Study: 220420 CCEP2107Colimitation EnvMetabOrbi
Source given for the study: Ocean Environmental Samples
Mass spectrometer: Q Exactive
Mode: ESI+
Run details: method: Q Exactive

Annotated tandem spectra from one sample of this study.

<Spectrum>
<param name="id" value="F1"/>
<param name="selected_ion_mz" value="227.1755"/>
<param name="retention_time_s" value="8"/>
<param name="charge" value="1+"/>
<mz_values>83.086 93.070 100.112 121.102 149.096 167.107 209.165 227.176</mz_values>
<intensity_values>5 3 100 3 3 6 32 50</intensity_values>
<label>"C6H11+ (C6H12N2O2 lost)" "" "C6H14N+ (C6H9NO2 lost)" "" "" "C10H15O2+ (C2H8N2 lost)" "C12H21N2O+ (H2O lost)" "C12H23N2O2+ precursor"</label>
</Spectrum>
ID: Composition C12H23N2O2+; not identified further.

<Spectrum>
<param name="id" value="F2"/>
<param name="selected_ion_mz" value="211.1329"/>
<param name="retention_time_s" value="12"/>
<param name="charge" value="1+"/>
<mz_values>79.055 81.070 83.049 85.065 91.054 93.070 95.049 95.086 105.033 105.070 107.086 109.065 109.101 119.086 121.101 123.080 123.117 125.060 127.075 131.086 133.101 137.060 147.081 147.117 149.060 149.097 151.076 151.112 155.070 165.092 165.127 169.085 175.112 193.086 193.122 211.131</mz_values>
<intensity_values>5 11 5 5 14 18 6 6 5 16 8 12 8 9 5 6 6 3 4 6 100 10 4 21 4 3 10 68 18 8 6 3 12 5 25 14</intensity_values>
<label>"C6H7+ (C6H12O3 lost)" "C6H9+ (C6H10O3 lost)" "C5H7O+ (C7H12O2 lost)" "C5H9O+ (C7H10O2 lost)" "C7H7+ (C5H12O3 lost)" "C7H9+ (C5H10O3 lost)" "C6H7O+ (C6H12O2 lost)" "C7H11+ (C5H8O3 lost)" "" "C8H9+ (C4H10O3 lost)" "C8H11+ (C4H8O3 lost)" "C7H9O+ (C5H10O2 lost)" "C8H13+ (C4H6O3 lost)" "C9H11+ (C3H8O3 lost)" "C9H13+ (C3H6O3 lost)" "C8H11O+ (C4H8O2 lost)" "C9H15+ (C3H4O3 lost)" "C7H9O2+ (C5H10O lost)" "C7H11O2+ (C5H8O lost)" "C10H11+ (C2H8O3 lost)" "C10H13+ (C2H6O3 lost)" "C8H9O2+ (C4H10O lost)" "" "C11H15+ (CH2O2 + H2O lost)" "" "C10H13O+ (C2H6O2 lost)" "C9H11O2+ (C3H8O lost)" "C10H15O+ (piece *C1CCC(=O)C1CC=CCC)" "C8H11O3+ (piece *CC1C(=O)CCC1CC(=O)O)" "" "C11H17O+ (CH2O2 lost)" "C9H13O3+ (C3H6 lost)" "C12H15O+ (2 H2O lost)" "" "C12H17O2+ (H2O lost)" "C12H19O3+ precursor"</label>
</Spectrum>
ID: [M+H]+, C12H18O3, CCC=CCC1C(=O)CCC1CC(=O)O, Jasmonic acid [level 2] Regioisomers cannot be ruled out by MS2. (Fatty Acyls)

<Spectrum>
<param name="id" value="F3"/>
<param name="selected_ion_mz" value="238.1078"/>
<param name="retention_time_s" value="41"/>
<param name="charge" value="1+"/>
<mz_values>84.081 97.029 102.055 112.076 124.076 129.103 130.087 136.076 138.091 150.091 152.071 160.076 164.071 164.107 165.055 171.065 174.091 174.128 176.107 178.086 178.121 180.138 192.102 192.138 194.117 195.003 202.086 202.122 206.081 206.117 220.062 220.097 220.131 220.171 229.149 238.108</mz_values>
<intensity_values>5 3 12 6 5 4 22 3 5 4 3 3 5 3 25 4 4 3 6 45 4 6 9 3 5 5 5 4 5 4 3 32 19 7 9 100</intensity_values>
<label>"C5H10N+ (C7H6O4 lost)" "C5H5O2+ (C7H11NO2 lost)" "C4H8NO2+ (C8H8O2 lost)" "C6H10NO+ (C6H6O3 lost)" "C7H10NO+ (C5H6O3 lost)" "" "C6H12NO2+ (C6H4O2 lost)" "C8H10NO+ (C4H6O3 lost)" "C8H12NO+ (C4H4O3 lost)" "C9H12NO+ (C3H4O3 lost)" "C8H10NO2+ (C4H6O2 lost)" "C10H10NO+ (C2H6O3 lost)" "C9H10NO2+ (C3H6O2 lost)" "C10H14NO+ (C2H2O3 lost)" "C9H9O3+ (C3H7NO lost)" "C8H11O4+ (C4H5N lost)" "C11H12NO+ (CH2O2 + H2O lost)" "" "C11H14NO+ (CH2O3 lost)" "C10H12NO2+ (C2H4O2 lost)" "" "" "C11H14NO2+ (CH2O2 lost)" "" "C11H16NO2+ (CO2 lost)" "" "C12H12NO2+ (2 H2O lost)" "" "C11H12NO3+ (CH4O lost)" "" "" "C12H14NO3+ (H2O lost)" "" "" "" "C12H16NO4+ precursor"</label>
</Spectrum>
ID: C12H16NO4+; most likely C12H15NO4 as [M+H]+. No structure assigned.

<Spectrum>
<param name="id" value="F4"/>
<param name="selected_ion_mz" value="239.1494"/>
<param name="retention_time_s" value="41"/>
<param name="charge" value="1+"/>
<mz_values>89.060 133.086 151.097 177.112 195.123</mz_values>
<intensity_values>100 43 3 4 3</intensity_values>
<label>"C4H9O2+ (C6H14O4 lost)" "C6H13O3+ (C4H10O3 lost)" "" "" ""</label>
</Spectrum>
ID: Composition C10H23O6+; not identified further. Likely class: Organooxygen compounds. Possibly formed in the source.

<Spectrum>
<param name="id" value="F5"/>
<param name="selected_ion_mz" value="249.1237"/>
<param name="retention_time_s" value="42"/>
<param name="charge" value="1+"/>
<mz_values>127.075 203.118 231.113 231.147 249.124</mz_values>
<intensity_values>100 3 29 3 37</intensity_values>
<label>"C7H11O2+ (C6H6N2O lost)" "" "C13H15N2O2+ (H2O lost)" "" "C13H17N2O3+ precursor"</label>
</Spectrum>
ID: Composition C13H17N2O3+; not identified further.

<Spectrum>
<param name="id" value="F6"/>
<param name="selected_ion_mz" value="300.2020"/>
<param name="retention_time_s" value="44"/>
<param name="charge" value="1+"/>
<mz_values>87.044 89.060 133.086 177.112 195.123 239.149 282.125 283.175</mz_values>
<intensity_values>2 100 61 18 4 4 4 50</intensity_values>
<label>"" "C4H9O2+ (piece *CCOCCO)" "C6H13O3+ (piece *CCOCCOCCO)" "" "" "" "" "C12H27O7+ (NH3 lost)"</label>
</Spectrum>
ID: [M+NH4]+ of C12H26O7: Hexaethylene glycol, OCCOCCOCCOCCOCCOCCO. Likely class: Organooxygen compounds.
Candidates for C12H26O7 [M+NH4]+, with the chance of each: 0.95 Hexaethylene glycol, OCCOCCOCCOCCOCCOCCO; 0.05 not listed

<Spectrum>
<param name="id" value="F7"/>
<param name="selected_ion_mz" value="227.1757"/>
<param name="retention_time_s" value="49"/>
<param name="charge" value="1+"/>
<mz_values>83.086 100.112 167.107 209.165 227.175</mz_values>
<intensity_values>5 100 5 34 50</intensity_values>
<label>"C6H11+ (C6H12N2O2 lost)" "C6H14N+ (C6H9NO2 lost)" "C10H15O2+ (C2H8N2 lost)" "C12H21N2O+ (H2O lost)" "C12H23N2O2+ precursor"</label>
</Spectrum>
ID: Composition C12H23N2O2+; not identified further.

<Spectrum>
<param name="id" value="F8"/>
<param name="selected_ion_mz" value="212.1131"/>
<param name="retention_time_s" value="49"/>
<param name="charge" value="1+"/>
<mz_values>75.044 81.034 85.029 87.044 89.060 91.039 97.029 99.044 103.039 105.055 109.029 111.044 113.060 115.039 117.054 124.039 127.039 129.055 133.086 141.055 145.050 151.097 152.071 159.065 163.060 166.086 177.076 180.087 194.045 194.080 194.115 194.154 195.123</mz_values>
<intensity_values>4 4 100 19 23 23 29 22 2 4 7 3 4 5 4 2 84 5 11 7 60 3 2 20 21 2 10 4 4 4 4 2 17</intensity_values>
<label>"" "" "C4H5O2+ (C3H13NO4 lost)" "C4H7O2+ (C3H11NO4 lost)" "C4H9O2+ (C3H9NO4 lost)" "C3H7O3+ (C4H11NO3 lost)" "C5H5O2+ (C2H13NO4 lost)" "C5H7O2+ (C2H11NO4 lost)" "" "C4H9O3+ (C3H9NO3 lost)" "C6H5O2+ (CH13NO4 lost)" "" "" "C5H7O3+ (C2H11NO3 lost)" "" "" "C6H7O3+ (CH11NO3 lost)" "C6H9O3+ (CH9NO3 lost)" "C6H13O3+ (CH5NO3 lost)" "C7H9O3+ (H9NO3 lost)" "C6H9O4+ (CH9NO2 lost)" "" "" "C7H11O4+ (2 H2O + NH3 lost)" "C6H11O5+ (CH7NO lost)" "" "C7H13O5+ (H2O + NH3 lost)" "" "" "" "" "" ""</label>
</Spectrum>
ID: C7H18NO6+; most likely C7H14O6 as [M+NH4]+. No structure assigned. Likely class: Organooxygen compounds.
Candidates for C7H14O6 [M+NH4]+, with the chance of each: 0.49 Methyl beta-galactoside, COC1OC(CO)C(O)C(O)C1O; 0.11 1-(5-hydroxy-4-methoxy-1,3-dioxan-2-yl)ethane-1,2-diol, COC1OC(C(O)CO)OCC1O; 0.40 not listed

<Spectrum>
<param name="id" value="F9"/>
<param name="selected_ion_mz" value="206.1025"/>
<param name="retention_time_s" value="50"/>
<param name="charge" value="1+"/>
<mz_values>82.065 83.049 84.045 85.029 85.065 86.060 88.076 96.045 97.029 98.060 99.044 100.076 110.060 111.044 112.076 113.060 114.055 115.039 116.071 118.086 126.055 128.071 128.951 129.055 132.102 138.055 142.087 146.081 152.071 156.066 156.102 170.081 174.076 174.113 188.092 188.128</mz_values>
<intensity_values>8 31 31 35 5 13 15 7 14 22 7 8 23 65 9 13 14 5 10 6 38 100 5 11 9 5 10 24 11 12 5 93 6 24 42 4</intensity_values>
<label>"C5H8N+ (C3H8O5 lost)" "C5H7O+ (C3H9NO4 lost)" "C4H6NO+ (C4H10O4 lost)" "C4H5O2+ (C4H11NO3 lost)" "C5H9O+ (C3H7NO4 lost)" "C4H8NO+ (C4H8O4 lost)" "C4H10NO+ (C4H6O4 lost)" "C5H6NO+ (C3H10O4 lost)" "C5H5O2+ (C3H11NO3 lost)" "C5H8NO+ (C3H8O4 lost)" "C5H7O2+ (C3H9NO3 lost)" "C5H10NO+ (C3H6O4 lost)" "C6H8NO+ (C2H8O4 lost)" "C6H7O2+ (C2H9NO3 lost)" "C6H10NO+ (C2H6O4 lost)" "C6H9O2+ (C2H7NO3 lost)" "C5H8NO2+ (C3H8O3 lost)" "C5H7O3+ (C3H9NO2 lost)" "C5H10NO2+ (C3H6O3 lost)" "C5H12NO2+ (C3H4O3 lost)" "C6H8NO2+ (C2H8O3 lost)" "C6H10NO2+ (C2H6O3 lost)" "" "C6H9O3+ (C2H7NO2 lost)" "C6H14NO2+ (C2H2O3 lost)" "C7H8NO2+ (CH8O3 lost)" "C7H12NO2+ (CH2O2 + H2O lost)" "C6H12NO3+ (C2H4O2 lost)" "C8H10NO2+ (3 H2O lost)" "C7H10NO3+ (CH6O2 lost)" "" "C8H12NO3+ (2 H2O lost)" "C7H12NO4+ (CH4O lost)" "" "C8H14NO4+ (H2O lost)" ""</label>
</Spectrum>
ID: C8H16NO5+; most likely C8H15NO5 as [M+H]+. No structure assigned.

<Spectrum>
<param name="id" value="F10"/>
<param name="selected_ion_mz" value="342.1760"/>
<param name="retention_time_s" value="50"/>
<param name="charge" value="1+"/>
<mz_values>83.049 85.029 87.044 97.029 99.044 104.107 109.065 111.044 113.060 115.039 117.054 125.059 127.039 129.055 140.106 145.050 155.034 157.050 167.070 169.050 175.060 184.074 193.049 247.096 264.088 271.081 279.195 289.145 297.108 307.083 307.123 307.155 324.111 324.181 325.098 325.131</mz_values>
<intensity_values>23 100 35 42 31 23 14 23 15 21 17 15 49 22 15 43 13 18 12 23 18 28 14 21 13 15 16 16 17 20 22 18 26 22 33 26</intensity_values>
<label>"C5H7O+" "C4H5O2+" "C4H7O2+" "C5H5O2+" "C5H7O2+" "" "C7H9O+" "C6H7O2+" "C6H9O2+" "C5H7O3+" "C5H9O3+" "C7H9O2+" "C6H7O3+" "C6H9O3+" "" "C6H9O4+ (C7H19NO5 lost)" "C7H7O4+ (C6H21NO5 lost)" "C7H9O4+ (C6H19NO5 lost)" "C9H11O3+ (C4H17NO6 lost)" "C8H9O4+ (C5H19NO5 lost)" "C7H11O5+ (C6H17NO4 lost)" "C9H12O4+•" "" "" "" "" "" "" "" "" "" "" "" "" "" ""</label>
</Spectrum>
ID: Composition C13H28NO9+; not identified further. Likely class: Organooxygen compounds.

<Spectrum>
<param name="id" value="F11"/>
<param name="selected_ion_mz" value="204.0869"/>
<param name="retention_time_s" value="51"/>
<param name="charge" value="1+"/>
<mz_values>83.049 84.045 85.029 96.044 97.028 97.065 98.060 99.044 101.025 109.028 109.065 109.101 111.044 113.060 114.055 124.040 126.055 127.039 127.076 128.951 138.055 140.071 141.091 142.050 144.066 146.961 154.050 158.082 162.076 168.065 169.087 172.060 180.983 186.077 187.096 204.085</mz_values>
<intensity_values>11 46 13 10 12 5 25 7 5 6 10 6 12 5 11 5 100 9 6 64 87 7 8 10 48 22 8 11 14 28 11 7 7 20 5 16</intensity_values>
<label>"C5H7O+ (C3H7NO4 lost)" "C4H6NO+ (C4H8O4 lost)" "C4H5O2+ (C4H9NO3 lost)" "C5H6NO+ (C3H8O4 lost)" "C5H5O2+ (C3H9NO3 lost)" "C6H9O+ (C2H5NO4 lost)" "C5H8NO+ (C3H6O4 lost)" "C5H7O2+ (C3H7NO3 lost)" "" "C6H5O2+ (C2H9NO3 lost)" "C7H9O+ (CH5NO4 lost)" "" "C6H7O2+ (C2H7NO3 lost)" "C6H9O2+ (C2H5NO3 lost)" "C5H8NO2+ (C3H6O3 lost)" "C6H6NO2+ (C2H8O3 lost)" "C6H8NO2+ (C2H6O3 lost)" "C6H7O3+ (C2H7NO2 lost)" "C7H11O2+ (CH3NO3 lost)" "" "C7H8NO2+ (CH6O3 lost)" "C7H10NO2+ (CH2O2 + H2O lost)" "" "C6H8NO3+ (C2H6O2 lost)" "C6H10NO3+ (C2H4O2 lost)" "" "C7H8NO3+ (CH6O2 lost)" "C7H12NO3+ (CH2O2 lost)" "C6H12NO4+ (C2H2O lost)" "C8H10NO3+ (2 H2O lost)" "" "C7H10NO4+ (CH4O lost)" "" "C8H12NO4+ (H2O lost)" "" "C8H14NO5+ precursor"</label>
</Spectrum>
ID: Composition C8H14NO5+; not identified further.

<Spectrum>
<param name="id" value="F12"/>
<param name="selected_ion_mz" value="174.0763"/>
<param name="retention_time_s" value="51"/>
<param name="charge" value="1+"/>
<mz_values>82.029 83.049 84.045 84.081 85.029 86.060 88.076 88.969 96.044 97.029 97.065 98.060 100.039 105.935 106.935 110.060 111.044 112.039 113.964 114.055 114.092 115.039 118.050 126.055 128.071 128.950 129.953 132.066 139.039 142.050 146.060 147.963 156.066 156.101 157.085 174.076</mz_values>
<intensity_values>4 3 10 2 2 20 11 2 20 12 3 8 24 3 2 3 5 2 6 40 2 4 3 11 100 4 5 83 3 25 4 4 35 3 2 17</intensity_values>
<label>"" "" "C4H6NO+ (C3H6O3 lost)" "" "" "C4H8NO+ (C3H4O3 lost)" "C4H10NO+ (C3H2O3 lost)" "" "C5H6NO+ (C2H6O3 lost)" "C5H5O2+ (C2H7NO2 lost)" "" "C5H8NO+ (C2H4O3 lost)" "C4H6NO2+ (C3H6O2 lost)" "" "" "" "C6H7O2+ (CH5NO2 lost)" "" "" "C5H8NO2+ (C2H4O2 lost)" "" "C5H7O3+ (C2H5NO lost)" "" "C6H8NO2+ (CH4O2 lost)" "C6H10NO2+ (CH2O2 lost)" "" "" "C5H10NO3+ (C2H2O lost)" "" "C6H8NO3+ (CH4O lost)" "" "" "C7H10NO3+ (H2O lost)" "" "" "C7H12NO4+ precursor"</label>
</Spectrum>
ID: C7H12NO4+; most likely C7H11NO4 as [M+H]+. No structure assigned.

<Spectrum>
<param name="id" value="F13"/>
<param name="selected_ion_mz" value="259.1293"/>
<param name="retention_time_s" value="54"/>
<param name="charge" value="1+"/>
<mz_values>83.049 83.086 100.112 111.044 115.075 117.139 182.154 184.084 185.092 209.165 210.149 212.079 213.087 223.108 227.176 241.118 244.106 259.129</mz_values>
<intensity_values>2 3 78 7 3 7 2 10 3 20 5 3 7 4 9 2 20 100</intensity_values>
<label>"" "" "C6H14N+ (C5H5NO5 lost)" "C6H7O2+ (C5H12N2O3 lost)" "" "" "" "C8H12N2O3+•" "" "" "" "" "C9H13N2O4+ (C2H6O lost)" "C11H15N2O3+ (2 H2O lost)" "" "" "C10H16N2O5+•" "C11H19N2O5+ precursor"</label>
</Spectrum>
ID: C11H19N2O5+; most likely C11H18N2O5 as [M+H]+. No structure assigned.
Candidates for C11H18N2O5 [M+H]+, with the chance of each: 0.07 COC1=C(NC=C(O)CO)CC(O)(CO)CC1=N (in silico); 0.04 aplysiapalythine C, CN=C1CC(O)(CO)CC(NCC(=O)O)=C1OC; 0.89 not listed

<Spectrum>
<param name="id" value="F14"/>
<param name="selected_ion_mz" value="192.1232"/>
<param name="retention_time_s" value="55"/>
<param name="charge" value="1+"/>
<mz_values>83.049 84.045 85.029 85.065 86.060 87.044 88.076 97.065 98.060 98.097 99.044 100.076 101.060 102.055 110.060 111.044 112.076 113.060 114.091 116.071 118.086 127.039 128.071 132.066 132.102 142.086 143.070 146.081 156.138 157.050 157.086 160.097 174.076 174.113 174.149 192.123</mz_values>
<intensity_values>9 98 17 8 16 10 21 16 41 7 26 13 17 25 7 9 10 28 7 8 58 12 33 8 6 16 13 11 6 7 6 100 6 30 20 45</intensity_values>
<label>"C5H7O+ (C3H11NO3 lost)" "C4H6NO+ (C4H12O3 lost)" "C4H5O2+ (C4H13NO2 lost)" "C5H9O+ (C3H9NO3 lost)" "C4H8NO+ (C4H10O3 lost)" "C4H7O2+ (C4H11NO2 lost)" "C4H10NO+ (C4H8O3 lost)" "C6H9O+ (C2H9NO3 lost)" "C5H8NO+ (C3H10O3 lost)" "C6H12N+ (C2H6O4 lost)" "C5H7O2+ (C3H11NO2 lost)" "C5H10NO+ (C3H8O3 lost)" "C5H9O2+ (C3H9NO2 lost)" "C4H8NO2+ (C4H10O2 lost)" "C6H8NO+ (C2H10O3 lost)" "C6H7O2+ (C2H11NO2 lost)" "C6H10NO+ (C2H8O3 lost)" "C6H9O2+ (C2H9NO2 lost)" "C6H12NO+ (C2H6O3 lost)" "C5H10NO2+ (C3H8O2 lost)" "C5H12NO2+ (C3H6O2 lost)" "" "C6H10NO2+ (C2H8O2 lost)" "C5H10NO3+ (C3H8O lost)" "C6H14NO2+ (C2H4O2 lost)" "C7H12NO2+ (CH6O2 lost)" "C7H11O3+ (CH7NO lost)" "C6H12NO3+ (C2H6O lost)" "" "" "C8H13O3+ (H2O + NH3 lost)" "C7H14NO3+ (CH4O lost)" "" "C8H16NO3+ (H2O lost)" "" "C8H18NO4+ precursor"</label>
</Spectrum>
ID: Composition C8H18NO4+; not identified further. Likely class: Organooxygen compounds.

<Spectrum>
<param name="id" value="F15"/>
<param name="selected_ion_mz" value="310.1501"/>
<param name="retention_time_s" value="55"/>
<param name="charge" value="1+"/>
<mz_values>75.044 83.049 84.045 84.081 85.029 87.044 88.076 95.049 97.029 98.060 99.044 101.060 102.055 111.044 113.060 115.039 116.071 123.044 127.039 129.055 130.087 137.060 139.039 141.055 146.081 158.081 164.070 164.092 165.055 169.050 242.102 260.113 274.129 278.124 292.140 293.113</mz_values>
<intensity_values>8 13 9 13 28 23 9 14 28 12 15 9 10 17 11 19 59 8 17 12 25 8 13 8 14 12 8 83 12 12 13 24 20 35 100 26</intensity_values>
<label>"C3H7O2+" "C5H7O+" "C4H6NO+" "C5H10N+" "C4H5O2+" "C4H7O2+" "C4H10NO+" "C6H7O+" "C5H5O2+" "C5H8NO+" "C5H7O2+" "C5H9O2+" "C4H8NO2+" "C6H7O2+ (C6H17NO6 lost)" "C6H9O2+ (C6H15NO6 lost)" "C5H7O3+ (C7H17NO5 lost)" "C5H10NO2+ (C7H14O6 lost)" "C7H7O2+ (C5H17NO6 lost)" "C6H7O3+ (C6H17NO5 lost)" "C6H9O3+ (C6H15NO5 lost)" "C6H12NO2+ (C6H12O6 lost)" "C8H9O2+ (C4H15NO6 lost)" "C7H7O3+ (C5H17NO5 lost)" "C7H9O3+ (C5H15NO5 lost)" "C6H12NO3+ (C6H12O5 lost)" "C7H12NO3+ (C5H12O5 lost)" "C9H10NO2+ (C3H14O6 lost)" "C6H14NO4+ (C6H10O4 lost)" "C9H9O3+ (C3H15NO5 lost)" "C8H9O4+ (C4H15NO4 lost)" "C11H16NO5+ (CH8O3 lost)" "C11H18NO6+ (CH6O2 lost)" "C12H20NO6+ (2 H2O lost)" "C11H20NO7+ (CH4O lost)" "C12H22NO7+ (H2O lost)" ""</label>
</Spectrum>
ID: Composition C12H24NO8+; not identified further.

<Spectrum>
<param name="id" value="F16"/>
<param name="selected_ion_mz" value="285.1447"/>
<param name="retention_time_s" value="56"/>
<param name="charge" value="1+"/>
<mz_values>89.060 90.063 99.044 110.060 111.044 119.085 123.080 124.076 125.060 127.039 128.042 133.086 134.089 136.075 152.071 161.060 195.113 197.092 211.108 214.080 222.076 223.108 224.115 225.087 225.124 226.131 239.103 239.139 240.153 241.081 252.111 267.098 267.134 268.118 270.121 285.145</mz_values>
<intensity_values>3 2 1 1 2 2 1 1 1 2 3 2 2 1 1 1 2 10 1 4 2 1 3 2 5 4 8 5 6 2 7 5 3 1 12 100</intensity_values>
<label>"C4H9O2+ (C9H12N2O3 lost)" "" "C5H7O2+ (C8H14N2O3 lost)" "C6H8NO+ (C7H13NO4 lost)" "C6H7O2+ (C7H14N2O3 lost)" "C9H11+ (C4H10N2O5 lost)" "C8H11O+ (C5H10N2O4 lost)" "C7H10NO+ (C6H11NO4 lost)" "C7H9O2+ (C6H12N2O3 lost)" "C6H7O3+ (C7H14N2O2 lost)" "" "C6H13O3+ (C7H8N2O2 lost)" "" "C8H10NO+ (C5H11NO4 lost)" "C8H10NO2+ (C5H11NO3 lost)" "C10H9O2+ (C3H12N2O3 lost)" "C10H15N2O2+ (C3H6O3 lost)" "C9H13N2O3+ (C4H8O2 lost)" "C10H15N2O3+ (C3H6O2 lost)" "" "C11H12NO4+ (C2H9NO lost)" "C11H15N2O3+ (C2H6O2 lost)" "C11H16N2O3+•" "C10H13N2O4+ (C3H8O lost)" "C11H17N2O3+ (C2H4O2 lost)" "C11H18N2O3+•" "C11H15N2O4+ (C2H6O lost)" "C12H19N2O3+ (CH2O2 lost)" "" "C10H13N2O5+ (C3H8 lost)" "C12H16N2O4+•" "" "C13H19N2O4+ (H2O lost)" "C13H18NO5+ (NH3 lost)" "C12H18N2O5+•" "C13H21N2O5+ precursor"</label>
</Spectrum>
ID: C13H21N2O5+; most likely C13H20N2O5 as [M+H]+. No structure assigned. Likely class: Carboxylic acids and derivatives.
Candidates for C13H20N2O5 [M+H]+, with the chance of each: 0.18 Palythene, CC=CNC1=C(OC)C(=NCC(=O)O)CC(O)(CO)C1; 0.82 not listed

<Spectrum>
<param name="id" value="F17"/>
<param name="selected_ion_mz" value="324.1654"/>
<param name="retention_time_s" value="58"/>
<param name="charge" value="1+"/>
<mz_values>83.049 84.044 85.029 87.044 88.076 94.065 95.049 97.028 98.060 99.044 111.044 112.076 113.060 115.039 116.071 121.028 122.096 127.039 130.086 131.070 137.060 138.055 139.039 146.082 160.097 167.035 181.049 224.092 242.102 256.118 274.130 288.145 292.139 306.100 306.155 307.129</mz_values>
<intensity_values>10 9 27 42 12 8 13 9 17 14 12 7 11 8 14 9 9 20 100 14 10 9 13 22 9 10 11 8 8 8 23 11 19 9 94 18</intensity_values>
<label>"C5H7O+" "C4H6NO+" "C4H5O2+" "C4H7O2+" "C4H10NO+" "C6H8N+" "C6H7O+" "C5H5O2+" "C5H8NO+" "C5H7O2+" "C6H7O2+" "C6H10NO+" "C6H9O2+" "C5H7O3+" "C5H10NO2+" "C7H5O2+" "C8H12N+" "C6H7O3+ (C7H19NO5 lost)" "C6H12NO2+ (C7H14O6 lost)" "C6H11O3+ (C7H15NO5 lost)" "C8H9O2+ (C5H17NO6 lost)" "C7H8NO2+ (C6H18O6 lost)" "C7H7O3+ (C6H19NO5 lost)" "C6H12NO3+ (C7H14O5 lost)" "C7H14NO3+ (C6H12O5 lost)" "C8H7O4+ (C5H19NO4 lost)" "" "C11H14NO4+ (C2H12O4 lost)" "C11H16NO5+ (C2H10O3 lost)" "C12H18NO5+ (CH8O3 lost)" "" "C13H22NO6+ (2 H2O lost)" "C12H22NO7+ (CH4O lost)" "" "C13H24NO7+ (H2O lost)" ""</label>
</Spectrum>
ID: C13H26NO8+; most likely C13H25NO8 as [M+H]+. No structure assigned.

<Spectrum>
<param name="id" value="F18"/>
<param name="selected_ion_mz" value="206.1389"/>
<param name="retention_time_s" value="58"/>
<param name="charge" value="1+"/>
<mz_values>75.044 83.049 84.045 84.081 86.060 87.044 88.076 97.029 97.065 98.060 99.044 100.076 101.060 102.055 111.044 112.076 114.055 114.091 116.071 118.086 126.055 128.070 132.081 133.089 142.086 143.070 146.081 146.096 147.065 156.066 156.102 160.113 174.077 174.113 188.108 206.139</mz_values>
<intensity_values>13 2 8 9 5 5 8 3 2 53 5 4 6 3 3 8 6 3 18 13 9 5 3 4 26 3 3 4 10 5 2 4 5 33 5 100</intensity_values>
<label>"C3H7O2+ (C6H13NO2 lost)" "C5H7O+ (C4H13NO3 lost)" "C4H6NO+ (C5H14O3 lost)" "C5H10N+ (C4H10O4 lost)" "C4H8NO+ (C5H12O3 lost)" "C4H7O2+ (C5H13NO2 lost)" "C4H10NO+ (C5H10O3 lost)" "C5H5O2+ (C4H15NO2 lost)" "C6H9O+ (C3H11NO3 lost)" "C5H8NO+ (C4H12O3 lost)" "C5H7O2+ (C4H13NO2 lost)" "C5H10NO+ (C4H10O3 lost)" "C5H9O2+ (C4H11NO2 lost)" "C4H8NO2+ (C5H12O2 lost)" "C6H7O2+ (C3H13NO2 lost)" "C6H10NO+ (C3H10O3 lost)" "" "C6H12NO+ (C3H8O3 lost)" "C5H10NO2+ (C4H10O2 lost)" "C5H12NO2+ (C4H8O2 lost)" "C6H8NO2+ (C3H12O2 lost)" "C6H10NO2+ (C3H10O2 lost)" "" "" "C7H12NO2+ (C2H8O2 lost)" "C7H11O3+ (C2H9NO lost)" "C6H12NO3+ (C3H8O lost)" "" "C6H11O4+ (C3H9N lost)" "" "C8H14NO2+ (CH6O2 lost)" "" "" "C8H16NO3+ (CH4O lost)" "" "C9H20NO4+ precursor"</label>
</Spectrum>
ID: Composition C9H20NO4+; not identified further.
